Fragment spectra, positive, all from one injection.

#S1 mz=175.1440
[84.9598, 21]
[86.0602, 260] "C4H8NO+ (loss of C4H11NO)"
[86.0970, 8]
[90.0915, 24] "C4H12NO+ (loss of C4H7NO)"
[92.9004, 8]
[100.9912, 16]
[101.0345, 24]
[102.0914, 61] "C5H12NO+ (loss of C3H7NO)"
[116.1067, 39] "C6H14NO+ (loss of C2H5NO)"
[119.0016, 13]
[126.9557, 19]
[130.0864, 82] "C6H12NO2+ (loss of C2H7N)"
[144.9658, 15]
[147.1492, 204] "C7H19N2O+ (loss of CO)"
[151.9378, 32]
[151.9605, 13]
[157.1421, 26]
[165.0067, 13]
[175.1442, 999] "precursor"
Likely formula C8H18N2O2 ([M+H]+, ion C8H19N2O2+). Estimated probability 0.92. Eluted at 0.3 min.

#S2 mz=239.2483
[84.0810, 18]
[126.1277, 219] "C8H16N+"
[140.1434, 972] "C9H18N+ (loss of C6H13N)"
[239.2483, 999] "precursor"
Likely formula C15H30N2 ([M+H]+, ion C15H31N2+). Estimated probability 0.98. Eluted at 0.4 min.

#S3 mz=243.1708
[81.0701, 15] "C6H9+"
[96.0806, 18] "C6H10N+"
[107.9631, 8]
[120.0806, 11] "C8H10N+"
[123.1169, 271] "C9H15+"
[140.1436, 49] "C9H18N+"
[142.0862, 222] "C7H12NO2+"
[144.9554, 8]
[149.1072, 9]
[170.0809, 67] "C8H12NO3+ (loss of C4H11N)"
[198.0670, 9]
[215.1749, 11] "C11H23N2O2+ (loss of CO)"
[226.1436, 64] "C12H20NO3+ (loss of NH3)"
[243.1705, 999] "precursor"
The ion is C12H23N2O3+. Estimated probability 0.98. Eluted at 0.4 min.
Ranked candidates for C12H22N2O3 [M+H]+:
- CC1(C)CC(N(C=O)CC(=O)O)CC(C)(C)N1 (in silico), p=0.17
- other, p=0.83

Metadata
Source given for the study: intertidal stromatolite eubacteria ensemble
Mass spectrometer: Q Exactive
Preparation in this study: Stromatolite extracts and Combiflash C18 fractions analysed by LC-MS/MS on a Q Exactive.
Setting: intertidal pool
Dataset: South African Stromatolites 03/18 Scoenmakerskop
